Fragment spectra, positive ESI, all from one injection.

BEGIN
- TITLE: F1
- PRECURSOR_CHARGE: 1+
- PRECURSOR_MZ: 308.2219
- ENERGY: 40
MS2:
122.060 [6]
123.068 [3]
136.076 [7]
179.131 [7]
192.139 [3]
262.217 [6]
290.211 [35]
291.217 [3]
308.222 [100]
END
Ion C18H30NO3+, likely [M+H]+ of C18H29NO3; structure open. Likely class: Pyridines and derivatives. Confidence 0.99. Observed at 5.8 min.
Annotated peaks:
308.222: C18H30NO3+ (precursor)
290.211: C18H28NO2+
262.217: C17H28NO+
192.139: C12H18NO+
179.131: C11H17NO+•
136.076: C8H10NO+
122.060: C7H8NO+

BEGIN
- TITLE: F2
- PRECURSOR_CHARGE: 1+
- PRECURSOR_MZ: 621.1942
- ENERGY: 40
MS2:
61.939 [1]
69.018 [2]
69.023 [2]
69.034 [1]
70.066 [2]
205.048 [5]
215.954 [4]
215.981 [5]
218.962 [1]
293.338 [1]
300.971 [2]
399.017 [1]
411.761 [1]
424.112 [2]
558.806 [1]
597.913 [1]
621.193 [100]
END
Unassigned. Observed at 5.6 min.

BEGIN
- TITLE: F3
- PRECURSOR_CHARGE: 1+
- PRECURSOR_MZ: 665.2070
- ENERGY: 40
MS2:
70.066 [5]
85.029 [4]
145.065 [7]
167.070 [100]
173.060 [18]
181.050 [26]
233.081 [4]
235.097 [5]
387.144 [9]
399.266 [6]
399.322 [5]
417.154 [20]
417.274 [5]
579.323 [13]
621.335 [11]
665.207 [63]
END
Composition C31H37O16+; not identified further. Likely class: Lignan glycosides. Confidence 0.95. Observed at 5.6 min.
Annotated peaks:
665.207: C31H37O16+ (precursor)
387.144: C21H23O7+
235.097: C13H15O4+
233.081: C13H13O4+
181.050: C9H9O4+
173.060: C11H9O2+
167.070: C9H11O3+
145.065: C10H9O+
85.029: C4H5O2+

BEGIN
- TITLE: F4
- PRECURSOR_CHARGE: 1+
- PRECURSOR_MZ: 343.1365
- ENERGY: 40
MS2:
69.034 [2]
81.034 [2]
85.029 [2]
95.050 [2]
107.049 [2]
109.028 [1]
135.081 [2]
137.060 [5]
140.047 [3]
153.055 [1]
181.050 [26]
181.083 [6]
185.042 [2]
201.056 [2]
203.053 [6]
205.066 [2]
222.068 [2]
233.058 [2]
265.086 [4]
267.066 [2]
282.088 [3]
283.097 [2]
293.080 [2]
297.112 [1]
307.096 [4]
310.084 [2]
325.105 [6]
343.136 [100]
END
Ion C14H24NaO8+, likely [M+Na]+ of C14H24O8; structure open. Confidence 0.93. Observed at 5.7 min.
Annotated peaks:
343.136: C14H24NaO8+ (precursor)
203.053: C6H12NaO6+
201.056: C12H9O3+
185.042: C6H10NaO5+
181.083: C8H14NaO3+
181.050: C9H9O4+
153.055: C8H9O3+
140.047: C7H8O3+•
137.060: C8H9O2+
135.081: C9H11O+
109.028: C6H5O2+
107.049: C7H7O+
95.050: C6H7O+
85.029: C4H5O2+
81.034: C5H5O+
69.034: C4H5O+

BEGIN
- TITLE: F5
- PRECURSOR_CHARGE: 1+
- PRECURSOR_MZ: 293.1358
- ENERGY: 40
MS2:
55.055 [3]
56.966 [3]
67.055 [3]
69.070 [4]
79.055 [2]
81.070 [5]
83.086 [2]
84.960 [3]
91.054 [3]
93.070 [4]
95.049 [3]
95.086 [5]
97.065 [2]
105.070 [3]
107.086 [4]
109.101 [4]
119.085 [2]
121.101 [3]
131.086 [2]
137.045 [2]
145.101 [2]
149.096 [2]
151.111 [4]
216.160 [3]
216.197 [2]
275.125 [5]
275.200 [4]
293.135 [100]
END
Ion C14H22NaO5+, likely [M+Na]+ of C14H22O5; structure open. Confidence 0.91. Observed at 5.9 min.
Annotated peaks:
293.135: C14H22NaO5+ (precursor)
275.125: C14H20NaO4+
151.111: C10H15O+
149.096: C10H13O+
145.101: C11H13+
137.045: C4H9O5+
131.086: C10H11+
121.101: C9H13+
119.085: C9H11+
109.101: C8H13+
107.086: C8H11+
105.070: C8H9+
97.065: C6H9O+
95.086: C7H11+
95.049: C6H7O+
93.070: C7H9+
91.054: C7H7+
83.086: C6H11+
81.070: C6H9+
79.055: C6H7+
69.070: C5H9+
67.055: C5H7+
55.055: C4H7+

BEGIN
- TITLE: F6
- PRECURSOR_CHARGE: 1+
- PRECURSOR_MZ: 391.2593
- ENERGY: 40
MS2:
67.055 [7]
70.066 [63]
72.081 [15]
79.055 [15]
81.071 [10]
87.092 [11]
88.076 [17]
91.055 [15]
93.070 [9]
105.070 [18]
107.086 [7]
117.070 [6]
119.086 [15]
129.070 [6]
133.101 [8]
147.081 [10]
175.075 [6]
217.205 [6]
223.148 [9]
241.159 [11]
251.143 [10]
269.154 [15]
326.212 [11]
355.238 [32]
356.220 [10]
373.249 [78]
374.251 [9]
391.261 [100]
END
Ion formula probably C22H35N2O4+. Confidence 0.77. Observed at 5.7 min.
Annotated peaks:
391.261: C22H35N2O4+ (precursor)
373.249: C22H33N2O3+
355.238: C22H31N2O2+
326.212: C21H28NO2+
241.159: C17H21O+
175.075: C11H11O2+
147.081: C10H11O+
133.101: C10H13+
129.070: C10H9+
119.086: C9H11+
117.070: C9H9+
107.086: C8H11+
105.070: C8H9+
93.070: C7H9+
91.055: C7H7+
88.076: C4H10NO+
87.092: C4H11N2+
81.071: C6H9+
79.055: C6H7+
72.081: C4H10N+
70.066: C4H8N+
67.055: C5H7+

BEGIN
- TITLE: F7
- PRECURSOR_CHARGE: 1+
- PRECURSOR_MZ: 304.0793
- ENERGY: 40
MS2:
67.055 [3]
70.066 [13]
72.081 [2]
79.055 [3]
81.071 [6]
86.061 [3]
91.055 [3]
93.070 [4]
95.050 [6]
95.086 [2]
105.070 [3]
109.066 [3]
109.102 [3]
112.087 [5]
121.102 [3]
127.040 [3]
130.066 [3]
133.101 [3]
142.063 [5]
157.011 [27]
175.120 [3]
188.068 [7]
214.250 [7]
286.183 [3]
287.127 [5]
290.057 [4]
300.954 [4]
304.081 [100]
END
Ion C13H15NNaO6+, likely [M+Na]+ of C13H15NO6; structure open. Likely class: Carboxylic acids and derivatives. Confidence 0.95. Observed at 5.6 min.
Chance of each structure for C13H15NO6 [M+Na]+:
O=C(O)CC(O)C(=O)NC(Cc1ccccc1)C(=O)O (in silico), p=0.08
O=C(CC(O)C(=O)O)NC(Cc1ccccc1)C(=O)O (in silico), p=0.03
other, p=0.89
Annotated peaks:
304.081: C13H15NNaO6+ (precursor)
188.068: C9H11NNaO2+
157.011: C4H6NaO5+
142.063: C8H9NNa+
133.101: C10H13+
130.066: C9H8N+
127.040: C6H7O3+
121.102: C9H13+
109.102: C8H13+
109.066: C7H9O+
105.070: C8H9+
95.086: C7H11+
95.050: C6H7O+
93.070: C7H9+
91.055: C7H7+
86.061: C4H8NO+
81.071: C6H9+
79.055: C6H7+
72.081: C4H10N+
70.066: C4H8N+
67.055: C5H7+

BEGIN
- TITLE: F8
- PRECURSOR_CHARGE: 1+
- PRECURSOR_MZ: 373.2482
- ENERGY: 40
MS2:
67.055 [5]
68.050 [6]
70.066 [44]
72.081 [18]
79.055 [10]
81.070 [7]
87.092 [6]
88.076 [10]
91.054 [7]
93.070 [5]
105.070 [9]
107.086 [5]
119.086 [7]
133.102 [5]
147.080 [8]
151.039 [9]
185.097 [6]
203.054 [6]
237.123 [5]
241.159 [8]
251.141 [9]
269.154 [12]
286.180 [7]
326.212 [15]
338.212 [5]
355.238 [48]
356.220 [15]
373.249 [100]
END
Ion formula probably C22H33N2O3+. Confidence 0.76. Observed at 5.7 min.
Annotated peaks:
373.249: C22H33N2O3+ (precursor)
355.238: C22H31N2O2+
338.212: C22H28NO2+
326.212: C21H28NO2+
286.180: C18H24NO2+
269.154: C18H21O2+
251.141: C13H19N2O3+
241.159: C17H21O+
185.097: C13H13O+
151.039: C8H7O3+
147.080: C10H11O+
133.102: C10H13+
119.086: C9H11+
107.086: C8H11+
105.070: C8H9+
93.070: C7H9+
91.054: C7H7+
88.076: C4H10NO+
87.092: C4H11N2+
81.070: C6H9+
79.055: C6H7+
72.081: C4H10N+
70.066: C4H8N+
68.050: C4H6N+
67.055: C5H7+

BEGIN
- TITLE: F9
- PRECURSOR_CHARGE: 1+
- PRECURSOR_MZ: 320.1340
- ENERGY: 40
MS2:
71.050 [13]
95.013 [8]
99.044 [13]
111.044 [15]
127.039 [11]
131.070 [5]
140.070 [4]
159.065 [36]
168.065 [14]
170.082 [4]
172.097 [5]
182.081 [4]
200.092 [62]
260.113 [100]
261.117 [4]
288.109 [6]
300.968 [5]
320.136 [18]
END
Composition C13H22NO8+; not identified further. Likely class: Carboxylic acids and derivatives. Confidence 0.96. Observed at 5.8 min.
Annotated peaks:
320.136: C13H22NO8+ (precursor)
288.109: C12H18NO7+
260.113: C11H18NO6+
200.092: C9H14NO4+
182.081: C9H12NO3+
172.097: C8H14NO3+
170.082: C8H12NO3+
168.065: C8H10NO3+
159.065: C7H11O4+
140.070: C7H10NO2+
131.070: C6H11O3+
127.039: C6H7O3+
111.044: C6H7O2+
99.044: C5H7O2+
95.013: C5H3O2+
71.050: C4H7O+

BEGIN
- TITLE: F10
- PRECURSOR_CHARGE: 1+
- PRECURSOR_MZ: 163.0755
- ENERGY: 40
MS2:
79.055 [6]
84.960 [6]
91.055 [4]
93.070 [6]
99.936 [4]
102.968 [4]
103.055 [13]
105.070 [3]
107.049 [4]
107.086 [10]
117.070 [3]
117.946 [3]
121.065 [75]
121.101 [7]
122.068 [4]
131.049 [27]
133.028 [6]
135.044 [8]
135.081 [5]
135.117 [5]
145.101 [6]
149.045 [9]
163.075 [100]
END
Composition C10H11O2+; not identified further. Confidence 1.00. Observed at 5.8 min.
Annotated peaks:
163.075: C10H11O2+ (precursor)
135.081: C9H11O+
135.044: C8H7O2+
133.028: C8H5O2+
131.049: C9H7O+
121.065: C8H9O+
117.070: C9H9+
107.086: C8H11+
107.049: C7H7O+
105.070: C8H9+
103.055: C8H7+
93.070: C7H9+
91.055: C7H7+
79.055: C6H7+

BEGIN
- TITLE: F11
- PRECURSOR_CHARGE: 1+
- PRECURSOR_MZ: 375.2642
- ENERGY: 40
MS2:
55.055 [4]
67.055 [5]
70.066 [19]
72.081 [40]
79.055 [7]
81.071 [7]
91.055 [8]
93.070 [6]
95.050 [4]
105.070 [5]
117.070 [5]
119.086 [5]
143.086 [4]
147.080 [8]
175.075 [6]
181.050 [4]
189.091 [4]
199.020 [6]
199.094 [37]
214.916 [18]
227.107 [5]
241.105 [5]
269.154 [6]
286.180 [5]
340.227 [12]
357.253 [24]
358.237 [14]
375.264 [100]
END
Composition C22H35N2O3+; not identified further. Possibly formed in the source. Confidence 0.99. Observed at 5.6 min.
Annotated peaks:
375.264: C22H35N2O3+ (precursor)
286.180: C18H24NO2+
189.091: C12H13O2+
175.075: C11H11O2+
147.080: C10H11O+
143.086: C11H11+
119.086: C9H11+
117.070: C9H9+
105.070: C8H9+
95.050: C6H7O+
93.070: C7H9+
91.055: C7H7+
81.071: C6H9+
79.055: C6H7+
72.081: C4H10N+
70.066: C4H8N+
67.055: C5H7+
55.055: C4H7+

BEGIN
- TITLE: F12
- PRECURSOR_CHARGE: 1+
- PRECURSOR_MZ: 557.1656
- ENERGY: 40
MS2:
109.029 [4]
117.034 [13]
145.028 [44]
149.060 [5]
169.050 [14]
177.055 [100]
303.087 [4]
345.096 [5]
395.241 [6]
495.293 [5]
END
Composition C28H29O12+; not identified further. Likely class: Cinnamic acids and derivatives. Confidence 0.91. Observed at 5.8 min.
Annotated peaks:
303.087: C16H15O6+
177.055: C10H9O3+
169.050: C8H9O4+
149.060: C9H9O2+
145.028: C9H5O2+
117.034: C8H5O+
109.029: C6H5O2+

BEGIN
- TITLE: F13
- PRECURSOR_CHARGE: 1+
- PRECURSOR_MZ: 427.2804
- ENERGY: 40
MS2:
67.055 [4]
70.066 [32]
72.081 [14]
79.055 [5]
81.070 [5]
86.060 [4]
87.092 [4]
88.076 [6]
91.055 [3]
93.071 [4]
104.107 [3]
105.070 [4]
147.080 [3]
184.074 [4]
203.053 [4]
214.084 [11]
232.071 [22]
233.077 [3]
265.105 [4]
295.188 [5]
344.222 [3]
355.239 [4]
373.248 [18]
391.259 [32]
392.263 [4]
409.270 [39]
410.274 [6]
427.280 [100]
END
Composition C22H39N2O6+; not identified further. Confidence 0.99. Observed at 5.6 min.
Annotated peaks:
427.280: C22H39N2O6+ (precursor)
409.270: C22H37N2O5+
391.259: C22H35N2O4+
355.239: C22H31N2O2+
344.222: C21H30NO3+
295.188: C12H27N2O6+
214.084: C10H14O5+•
147.080: C10H11O+
105.070: C8H9+
104.107: C5H14NO+
93.071: C7H9+
91.055: C7H7+
88.076: C4H10NO+
87.092: C4H11N2+
86.060: C4H8NO+
81.070: C6H9+
79.055: C6H7+
72.081: C4H10N+
70.066: C4H8N+
67.055: C5H7+

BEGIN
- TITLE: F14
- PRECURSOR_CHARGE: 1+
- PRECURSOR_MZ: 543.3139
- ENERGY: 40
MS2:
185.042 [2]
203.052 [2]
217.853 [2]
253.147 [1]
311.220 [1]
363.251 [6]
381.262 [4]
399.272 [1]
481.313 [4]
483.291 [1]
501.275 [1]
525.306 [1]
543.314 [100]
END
Ion C26H48NaO10+, likely [M+Na]+ of C26H48O10; structure open. Confidence 0.96. Observed at 5.9 min.
Annotated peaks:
543.314: C26H48NaO10+ (precursor)
525.306: C26H46NaO9+
481.313: C25H46NaO7+
399.272: C20H40NaO6+
381.262: C20H38NaO5+
363.251: C20H36NaO4+
311.220: C16H32NaO4+
203.052: C6H12NaO6+
185.042: C6H10NaO5+

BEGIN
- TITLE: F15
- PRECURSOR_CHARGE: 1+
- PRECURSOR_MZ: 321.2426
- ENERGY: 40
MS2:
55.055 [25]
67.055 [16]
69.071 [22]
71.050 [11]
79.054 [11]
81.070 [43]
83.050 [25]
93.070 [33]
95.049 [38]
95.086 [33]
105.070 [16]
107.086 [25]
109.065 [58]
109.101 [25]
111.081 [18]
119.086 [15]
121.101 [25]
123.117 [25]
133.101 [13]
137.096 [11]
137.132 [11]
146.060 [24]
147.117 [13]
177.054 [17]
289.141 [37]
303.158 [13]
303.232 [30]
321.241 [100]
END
Ion C20H33O3+, likely [M+H]+ of C20H32O3; structure open. Confidence 0.82. Observed at 5.8 min.
Annotated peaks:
321.241: C20H33O3+ (precursor)
147.117: C11H15+
137.096: C9H13O+
133.101: C10H13+
123.117: C9H15+
121.101: C9H13+
119.086: C9H11+
111.081: C7H11O+
109.101: C8H13+
109.065: C7H9O+
107.086: C8H11+
105.070: C8H9+
95.086: C7H11+
95.049: C6H7O+
93.070: C7H9+
83.050: C5H7O+
81.070: C6H9+
79.054: C6H7+
71.050: C4H7O+
69.071: C5H9+
67.055: C5H7+
55.055: C4H7+

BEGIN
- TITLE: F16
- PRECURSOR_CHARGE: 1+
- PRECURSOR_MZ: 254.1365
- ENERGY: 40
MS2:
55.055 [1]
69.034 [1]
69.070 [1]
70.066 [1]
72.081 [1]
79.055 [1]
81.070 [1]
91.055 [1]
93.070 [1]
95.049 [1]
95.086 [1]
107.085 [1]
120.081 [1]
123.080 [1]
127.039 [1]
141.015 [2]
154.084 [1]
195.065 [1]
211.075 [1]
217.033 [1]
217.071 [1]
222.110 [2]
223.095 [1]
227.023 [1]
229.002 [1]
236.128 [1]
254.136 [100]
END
Composition C11H21NNaO4+; not identified further. This ion alone may not settle the call. Confidence 0.91. Observed at 5.5 min.
Annotated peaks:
254.136: C11H21NNaO4+ (precursor)
223.095: C10H16NaO4+
222.110: C10H17NNaO3+
154.084: C6H13NNaO2+
141.015: C4H6NaO4+
127.039: C6H7O3+
120.081: C8H10N+
107.085: C8H11+
95.086: C7H11+
95.049: C6H7O+
93.070: C7H9+
91.055: C7H7+
81.070: C6H9+
79.055: C6H7+
72.081: C4H10N+
70.066: C4H8N+
69.070: C5H9+
69.034: C4H5O+
55.055: C4H7+

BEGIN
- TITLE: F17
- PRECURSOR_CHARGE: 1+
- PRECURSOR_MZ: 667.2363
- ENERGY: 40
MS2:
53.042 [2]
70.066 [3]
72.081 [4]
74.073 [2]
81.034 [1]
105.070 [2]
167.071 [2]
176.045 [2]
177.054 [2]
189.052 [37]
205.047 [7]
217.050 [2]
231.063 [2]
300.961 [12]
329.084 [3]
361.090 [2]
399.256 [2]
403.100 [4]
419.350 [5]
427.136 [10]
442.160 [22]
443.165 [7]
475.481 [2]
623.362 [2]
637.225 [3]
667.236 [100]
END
Ion C33H40NaO13+, likely [M+Na]+ of C33H40O13; structure open. Confidence 0.94. Observed at 5.6 min.
Chance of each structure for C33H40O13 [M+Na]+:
COc1cc(C2OCC3C(c4cc(OC)c(OC(CO)C(O)c5ccc(OC)c(O)c5OC)c(OC)c4)OCC23)cc(OC)c1O, p=0.06
COc1cc(C(O)C(CO)Oc2c(OC)cc(C3OCC4C(c5cc(OC)c(O)c(OC)c5)OCC34)cc2OC)cc(OC)c1O, p=0.05
COc1cc(CC2COC(c3cc(OC)c(OC(CO)C(=O)c4cc(OC)c(O)c(OC)c4)c(OC)c3)C2CO)cc(OC)c1O (in silico), p=0.03
other, p=0.86
Annotated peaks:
667.236: C33H40NaO13+ (precursor)
442.160: C22H27NaO8+•
403.100: C18H20NaO9+
361.090: C16H18NaO8+
329.084: C12H18NaO9+
231.063: C11H12NaO4+
217.050: C12H9O4+
205.047: C9H10NaO4+
189.052: C9H10NaO3+
167.071: C9H11O3+
105.070: C8H9+
81.034: C5H5O+

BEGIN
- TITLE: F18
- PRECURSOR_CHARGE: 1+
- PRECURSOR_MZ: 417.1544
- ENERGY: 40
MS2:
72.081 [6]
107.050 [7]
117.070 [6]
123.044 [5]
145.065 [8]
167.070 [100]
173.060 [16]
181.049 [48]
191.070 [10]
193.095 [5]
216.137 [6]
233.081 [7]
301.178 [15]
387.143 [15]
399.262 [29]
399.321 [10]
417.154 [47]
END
Composition C22H25O8+; not identified further. Confidence 0.99. Observed at 5.8 min.
Chance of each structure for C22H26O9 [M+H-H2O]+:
Ciwujiatone, COc1cc(C(=O)C2COC(c3cc(OC)c(O)c(OC)c3)C2CO)cc(OC)c1O, p=0.34
other, p=0.66
Annotated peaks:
417.154: C22H25O8+ (precursor)
233.081: C13H13O4+
191.070: C11H11O3+
181.049: C9H9O4+
173.060: C11H9O2+
167.070: C9H11O3+
145.065: C10H9O+
123.044: C7H7O2+
117.070: C9H9+
107.050: C7H7O+

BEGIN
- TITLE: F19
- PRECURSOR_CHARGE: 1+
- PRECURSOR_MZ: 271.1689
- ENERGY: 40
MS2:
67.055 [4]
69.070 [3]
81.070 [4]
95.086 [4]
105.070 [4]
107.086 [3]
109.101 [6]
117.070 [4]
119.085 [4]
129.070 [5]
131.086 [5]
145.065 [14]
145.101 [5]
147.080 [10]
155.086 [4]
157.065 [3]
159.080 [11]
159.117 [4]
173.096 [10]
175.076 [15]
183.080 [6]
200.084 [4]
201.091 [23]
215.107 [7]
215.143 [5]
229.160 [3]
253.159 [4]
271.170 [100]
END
Composition C18H23O2+; not identified further. Confidence 0.99. Observed at 5.9 min.
Annotated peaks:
271.170: C18H23O2+ (precursor)
253.159: C18H21O+
229.160: C16H21O+
215.143: C15H19O+
215.107: C14H15O2+
201.091: C13H13O2+
200.084: C13H12O2+•
183.080: C13H11O+
175.076: C11H11O2+
173.096: C12H13O+
159.117: C12H15+
159.080: C11H11O+
157.065: C11H9O+
155.086: C12H11+
147.080: C10H11O+
145.101: C11H13+
145.065: C10H9O+
131.086: C10H11+
129.070: C10H9+
119.085: C9H11+
117.070: C9H9+
109.101: C8H13+
107.086: C8H11+
105.070: C8H9+
95.086: C7H11+
81.070: C6H9+
69.070: C5H9+
67.055: C5H7+

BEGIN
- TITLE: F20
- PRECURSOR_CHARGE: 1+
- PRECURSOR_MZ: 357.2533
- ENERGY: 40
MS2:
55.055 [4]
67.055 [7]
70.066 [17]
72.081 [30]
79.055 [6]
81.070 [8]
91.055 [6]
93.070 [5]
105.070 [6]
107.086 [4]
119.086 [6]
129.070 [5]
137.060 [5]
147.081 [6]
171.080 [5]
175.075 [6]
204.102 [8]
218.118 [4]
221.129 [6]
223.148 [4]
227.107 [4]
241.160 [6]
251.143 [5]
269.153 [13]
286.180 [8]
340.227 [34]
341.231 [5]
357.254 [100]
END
Ion formula probably C22H33N2O2+. Confidence 0.59. Observed at 5.8 min.
Annotated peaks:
357.254: C22H33N2O2+ (precursor)
340.227: C22H30NO2+
286.180: C18H24NO2+
241.160: C17H21O+
227.107: C15H15O2+
221.129: C12H17N2O2+
218.118: C13H16NO2+
204.102: C12H14NO2+
175.075: C11H11O2+
171.080: C12H11O+
147.081: C10H11O+
137.060: C8H9O2+
129.070: C10H9+
119.086: C9H11+
107.086: C8H11+
105.070: C8H9+
93.070: C7H9+
91.055: C7H7+
81.070: C6H9+
79.055: C6H7+
72.081: C4H10N+
70.066: C4H8N+
67.055: C5H7+
55.055: C4H7+

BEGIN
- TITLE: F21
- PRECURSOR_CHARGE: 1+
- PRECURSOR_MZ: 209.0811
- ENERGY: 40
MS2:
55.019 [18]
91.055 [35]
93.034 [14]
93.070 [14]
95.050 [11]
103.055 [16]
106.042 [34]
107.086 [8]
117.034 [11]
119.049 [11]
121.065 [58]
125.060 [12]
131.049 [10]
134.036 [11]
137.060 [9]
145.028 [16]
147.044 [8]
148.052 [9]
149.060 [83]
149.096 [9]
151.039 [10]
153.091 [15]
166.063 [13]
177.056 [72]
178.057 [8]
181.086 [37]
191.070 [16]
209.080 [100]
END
Composition C11H13O4+; not identified further. Confidence 1.00. Observed at 5.6 min.
Annotated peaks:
209.080: C11H13O4+ (precursor)
191.070: C11H11O3+
181.086: C10H13O3+
177.056: C10H9O3+
166.063: C9H10O3+•
153.091: C9H13O2+
151.039: C8H7O3+
149.060: C9H9O2+
148.052: C9H8O2+•
147.044: C9H7O2+
145.028: C9H5O2+
137.060: C8H9O2+
134.036: C8H6O2+•
131.049: C9H7O+
125.060: C7H9O2+
121.065: C8H9O+
119.049: C8H7O+
117.034: C8H5O+
107.086: C8H11+
106.042: C7H6O+•
103.055: C8H7+
95.050: C6H7O+
93.070: C7H9+
93.034: C6H5O+
91.055: C7H7+
55.019: C3H3O+

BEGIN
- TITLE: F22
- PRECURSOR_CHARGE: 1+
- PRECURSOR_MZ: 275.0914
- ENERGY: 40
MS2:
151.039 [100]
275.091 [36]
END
Ion C15H15O5+, likely [M+H]+ of C15H14O5; structure open. Confidence 0.96. Observed at 5.7 min.
Chance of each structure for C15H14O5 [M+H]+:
2,2`-Dihydroxy-4,4`-dimethoxybenzophenone, COc1ccc(C(=O)c2ccc(OC)cc2O)c(O)c1, p=0.19
other, p=0.81
Annotated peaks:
275.091: C15H15O5+ (precursor)
151.039: C8H7O3+

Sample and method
Organism: Triticum aestivum
Mass spectrometer: Thermo Q Exactive HF-X Orbitrap
Material: grain
Strain: Zhoumai 22
Method: positive polarity, C18
Extract: 80% methanol
Sample: chromatography: Reversed phase; Thermo Hypersil GOLD C18 (100 x 2.1mm, 1.9um); cultivar: ZM22
Data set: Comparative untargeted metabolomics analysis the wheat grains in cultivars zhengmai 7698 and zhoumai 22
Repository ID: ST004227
